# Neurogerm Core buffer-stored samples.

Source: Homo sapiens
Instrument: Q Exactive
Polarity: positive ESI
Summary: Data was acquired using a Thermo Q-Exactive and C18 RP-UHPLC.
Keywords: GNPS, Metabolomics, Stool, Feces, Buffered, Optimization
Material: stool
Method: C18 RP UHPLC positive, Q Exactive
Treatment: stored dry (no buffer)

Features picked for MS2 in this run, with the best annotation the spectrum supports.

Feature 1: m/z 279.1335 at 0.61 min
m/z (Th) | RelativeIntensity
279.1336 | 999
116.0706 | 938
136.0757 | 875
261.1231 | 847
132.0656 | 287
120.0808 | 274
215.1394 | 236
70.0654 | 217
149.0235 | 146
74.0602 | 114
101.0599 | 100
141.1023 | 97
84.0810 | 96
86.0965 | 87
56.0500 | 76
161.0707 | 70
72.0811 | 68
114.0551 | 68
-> Ion C14H19N2O4+, likely [M+H]+ of C14H18N2O4; structure open. Class: Carboxylic acids and derivatives. Estimated probability 0.96.
Structure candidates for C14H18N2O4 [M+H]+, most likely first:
tyrosyl-proline, NC(Cc1ccc(O)cc1)C(=O)N1CCCC1C(=O)O (0.30)
other (0.70)

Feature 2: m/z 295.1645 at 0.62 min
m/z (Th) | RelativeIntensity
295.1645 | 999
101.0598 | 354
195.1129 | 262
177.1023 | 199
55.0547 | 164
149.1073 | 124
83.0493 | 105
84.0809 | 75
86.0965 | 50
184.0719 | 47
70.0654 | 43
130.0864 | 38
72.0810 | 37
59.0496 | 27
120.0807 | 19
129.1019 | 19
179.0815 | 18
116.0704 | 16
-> Composition C15H23N2O4+; not identified further. Estimated probability 0.95.

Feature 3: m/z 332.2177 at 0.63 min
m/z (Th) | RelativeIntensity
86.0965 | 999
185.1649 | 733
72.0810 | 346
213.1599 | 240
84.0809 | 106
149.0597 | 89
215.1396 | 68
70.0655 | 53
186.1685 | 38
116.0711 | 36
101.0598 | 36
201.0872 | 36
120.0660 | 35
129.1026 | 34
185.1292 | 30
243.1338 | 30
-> Ion C15H30N3O5+, likely [M+H]+ of C15H29N3O5; structure open. Estimated probability 0.97.
Structure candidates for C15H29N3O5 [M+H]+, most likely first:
Leu-Val-Thr, CC(C)CC(N)C(=O)NC(C(=O)NC(C(=O)O)C(C)O)C(C)C (0.09)
Ile-Val-Thr, CCC(C)C(N)C(=O)NC(C(=O)NC(C(=O)O)C(C)O)C(C)C (0.03)
other (0.88)

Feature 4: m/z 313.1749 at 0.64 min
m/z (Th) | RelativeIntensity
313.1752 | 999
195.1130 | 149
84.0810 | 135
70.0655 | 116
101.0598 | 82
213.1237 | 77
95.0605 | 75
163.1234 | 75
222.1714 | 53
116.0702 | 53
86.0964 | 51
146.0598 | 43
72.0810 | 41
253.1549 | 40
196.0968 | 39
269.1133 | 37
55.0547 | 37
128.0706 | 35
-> Ion C15H25N2O5+, likely [M+H]+ of C15H24N2O5; structure open. Estimated probability 0.82.

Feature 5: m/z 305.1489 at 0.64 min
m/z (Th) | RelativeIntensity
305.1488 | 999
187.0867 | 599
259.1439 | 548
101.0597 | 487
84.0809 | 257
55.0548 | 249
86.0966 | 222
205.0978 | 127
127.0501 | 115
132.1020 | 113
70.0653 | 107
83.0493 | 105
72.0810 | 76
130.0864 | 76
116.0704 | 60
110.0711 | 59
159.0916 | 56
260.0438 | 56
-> Fragment formulas: 259.1439 C15H19N2O2+, 187.0867 C11H11N2O+. Tentative composition C16H21N2O4+. Estimated probability 0.82.

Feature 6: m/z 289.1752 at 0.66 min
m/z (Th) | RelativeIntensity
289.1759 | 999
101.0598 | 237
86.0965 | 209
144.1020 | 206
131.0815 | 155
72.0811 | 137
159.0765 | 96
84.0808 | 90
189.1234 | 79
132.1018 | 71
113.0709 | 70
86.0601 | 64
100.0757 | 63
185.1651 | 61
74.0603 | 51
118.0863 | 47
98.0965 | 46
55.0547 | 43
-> Composition C13H25N2O5+; not identified further. Estimated probability 0.93.

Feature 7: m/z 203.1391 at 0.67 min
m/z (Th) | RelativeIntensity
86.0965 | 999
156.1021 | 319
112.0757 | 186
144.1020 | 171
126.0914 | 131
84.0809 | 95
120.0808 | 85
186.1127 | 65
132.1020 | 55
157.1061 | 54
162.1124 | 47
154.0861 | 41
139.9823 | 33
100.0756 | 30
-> Main product ions: 156.1021 C8H14NO2+, 112.0757 C6H10NO+, 86.0965 C5H12N+. Composition C9H19N2O3+; not identified further. Estimated probability 0.99.

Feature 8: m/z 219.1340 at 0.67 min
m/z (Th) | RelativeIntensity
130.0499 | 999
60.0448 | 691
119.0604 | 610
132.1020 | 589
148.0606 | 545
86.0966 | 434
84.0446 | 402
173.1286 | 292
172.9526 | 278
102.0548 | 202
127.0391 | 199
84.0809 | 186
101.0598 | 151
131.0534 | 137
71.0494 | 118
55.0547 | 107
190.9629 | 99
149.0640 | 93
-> Ion C9H19N2O4+, likely [M+H]+ of C9H18N2O4; structure open. Class: Carboxylic acids and derivatives. Estimated probability 0.97.
Structure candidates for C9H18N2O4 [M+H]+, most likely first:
Ser-Ile, CCC(C)C(NC(=O)C(N)CO)C(=O)O (0.05)
Serylleucine, CC(C)CC(NC(=O)C(N)CO)C(=O)O (0.05)
other (0.90)

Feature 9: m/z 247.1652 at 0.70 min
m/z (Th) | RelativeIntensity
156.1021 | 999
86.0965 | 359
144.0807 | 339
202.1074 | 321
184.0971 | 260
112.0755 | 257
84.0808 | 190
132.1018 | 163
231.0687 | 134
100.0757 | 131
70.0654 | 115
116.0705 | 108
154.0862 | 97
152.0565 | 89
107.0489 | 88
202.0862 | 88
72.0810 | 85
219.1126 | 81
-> Composition C11H23N2O4+; not identified further. Estimated probability 0.98.

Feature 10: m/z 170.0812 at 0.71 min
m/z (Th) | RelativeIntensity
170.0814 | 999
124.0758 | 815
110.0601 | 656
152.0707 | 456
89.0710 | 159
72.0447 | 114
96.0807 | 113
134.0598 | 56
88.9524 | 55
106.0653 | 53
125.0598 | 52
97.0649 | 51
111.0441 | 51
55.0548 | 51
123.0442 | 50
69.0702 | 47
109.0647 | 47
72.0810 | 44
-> Main product ions: 152.0707 C8H10NO2+, 124.0758 C7H10NO+, 110.0601 C6H8NO+. Ion C8H12NO3+, likely [M+H]+ of C8H11NO3; structure open. Estimated probability 0.72.

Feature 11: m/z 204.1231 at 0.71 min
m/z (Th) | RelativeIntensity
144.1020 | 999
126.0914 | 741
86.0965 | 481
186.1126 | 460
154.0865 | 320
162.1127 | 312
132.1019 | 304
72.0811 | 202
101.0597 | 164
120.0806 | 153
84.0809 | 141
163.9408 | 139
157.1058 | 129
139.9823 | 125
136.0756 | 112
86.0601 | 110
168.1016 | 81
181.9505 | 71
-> Composition C9H18NO4+; not identified further. Estimated probability 0.99.

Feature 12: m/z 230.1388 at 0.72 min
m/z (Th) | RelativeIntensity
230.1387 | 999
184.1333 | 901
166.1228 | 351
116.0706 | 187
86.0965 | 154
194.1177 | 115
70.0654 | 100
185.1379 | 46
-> Ion C11H20NO4+, likely [M+H]+ of C11H19NO4; structure open. Class: Carboxylic acids and derivatives. Estimated probability 0.97.

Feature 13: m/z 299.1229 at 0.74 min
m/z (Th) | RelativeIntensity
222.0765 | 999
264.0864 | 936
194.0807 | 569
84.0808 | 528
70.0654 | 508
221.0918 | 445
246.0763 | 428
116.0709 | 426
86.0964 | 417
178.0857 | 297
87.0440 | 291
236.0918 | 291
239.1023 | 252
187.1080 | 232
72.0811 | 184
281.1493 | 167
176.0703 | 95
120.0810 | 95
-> Tentative composition C13H19N2O6+. Estimated probability 0.74.
Structure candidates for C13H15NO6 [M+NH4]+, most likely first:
O=C(O)CCc1cc(O)c2n(c1=O)C(C(=O)O)CCC2 (0.16)
other (0.84)

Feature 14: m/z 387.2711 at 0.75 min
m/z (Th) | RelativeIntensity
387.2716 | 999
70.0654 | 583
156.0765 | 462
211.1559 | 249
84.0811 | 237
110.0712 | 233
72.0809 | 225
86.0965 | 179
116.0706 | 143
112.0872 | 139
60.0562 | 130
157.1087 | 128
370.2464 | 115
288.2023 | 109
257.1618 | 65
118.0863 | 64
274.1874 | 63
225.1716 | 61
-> Ion C17H35N6O4+, likely [M+H]+ of C17H34N6O4; structure open. Estimated probability 0.97.

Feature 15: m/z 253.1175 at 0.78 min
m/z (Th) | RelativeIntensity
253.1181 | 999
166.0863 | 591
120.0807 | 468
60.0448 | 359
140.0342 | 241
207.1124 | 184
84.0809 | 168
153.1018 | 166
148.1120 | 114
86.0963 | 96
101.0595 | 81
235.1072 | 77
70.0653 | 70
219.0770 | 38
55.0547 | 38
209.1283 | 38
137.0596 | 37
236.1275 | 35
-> [M+H]+ of C12H16N2O4. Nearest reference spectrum Ser-phe, NC(CO)C(=O)NC(Cc1ccccc1)C(=O)O; the fit is partial, so an isomer is as likely. (Organic acids and derivatives > Carboxylic acids and derivatives)

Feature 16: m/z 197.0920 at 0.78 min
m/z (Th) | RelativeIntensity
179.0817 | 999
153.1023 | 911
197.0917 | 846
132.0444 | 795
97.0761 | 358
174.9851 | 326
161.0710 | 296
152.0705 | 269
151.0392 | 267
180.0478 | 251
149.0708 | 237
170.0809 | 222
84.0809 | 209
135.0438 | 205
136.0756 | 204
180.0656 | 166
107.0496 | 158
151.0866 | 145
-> Composition C9H13N2O3+; not identified further. Estimated probability 0.98.

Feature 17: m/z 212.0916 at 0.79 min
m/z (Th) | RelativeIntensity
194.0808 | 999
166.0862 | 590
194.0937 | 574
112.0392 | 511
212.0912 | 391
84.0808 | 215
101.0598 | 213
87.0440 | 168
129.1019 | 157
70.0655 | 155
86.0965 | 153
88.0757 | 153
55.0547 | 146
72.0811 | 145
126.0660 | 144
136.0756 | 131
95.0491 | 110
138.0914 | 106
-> Fragment formulas: 194.0808 C10H12NO3+, 166.0862 C9H12NO2+. Ion C10H14NO4+, likely [M+H]+ of C10H13NO4; structure open. Estimated probability 0.94.

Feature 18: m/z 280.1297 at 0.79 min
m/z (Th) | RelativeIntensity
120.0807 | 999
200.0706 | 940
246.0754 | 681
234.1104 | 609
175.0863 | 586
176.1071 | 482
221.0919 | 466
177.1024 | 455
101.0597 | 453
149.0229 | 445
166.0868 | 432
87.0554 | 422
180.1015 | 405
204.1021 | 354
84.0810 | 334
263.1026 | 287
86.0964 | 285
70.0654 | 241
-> Level 3: C13H17N3O4 | [M+H]+ | asparaginyl-phenylalanine or isomer | NC(=O)CC(N)C(=O)NC(Cc1ccccc1)C(=O)O. Class: Carboxylic acids and derivatives.

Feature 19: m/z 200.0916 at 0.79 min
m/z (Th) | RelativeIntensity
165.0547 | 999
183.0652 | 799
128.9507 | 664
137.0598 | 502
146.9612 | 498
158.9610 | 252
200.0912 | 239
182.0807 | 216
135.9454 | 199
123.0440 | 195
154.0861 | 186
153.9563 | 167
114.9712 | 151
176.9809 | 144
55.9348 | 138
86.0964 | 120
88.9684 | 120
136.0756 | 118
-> Fragments: 183.0652 C9H11O4+, 165.0547 C9H9O3+. Composition C9H14NO4+; not identified further. Estimated probability 1.00.

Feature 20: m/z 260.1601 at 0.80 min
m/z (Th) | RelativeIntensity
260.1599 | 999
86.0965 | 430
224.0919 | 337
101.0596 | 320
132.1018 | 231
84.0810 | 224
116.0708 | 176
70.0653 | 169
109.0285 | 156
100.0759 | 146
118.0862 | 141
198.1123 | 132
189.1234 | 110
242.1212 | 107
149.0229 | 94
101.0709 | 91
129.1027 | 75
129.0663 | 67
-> Composition C11H22N3O4+; not identified further. Class: Carboxylic acids and derivatives. Estimated probability 0.90.
Structure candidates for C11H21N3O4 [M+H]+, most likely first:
Ala-Gly-Ile, CCC(C)C(NC(=O)CNC(=O)C(C)N)C(=O)O (0.06)
Gly-Ala-Ile, CCC(C)C(NC(=O)C(C)NC(=O)CN)C(=O)O (0.04)
other (0.90)
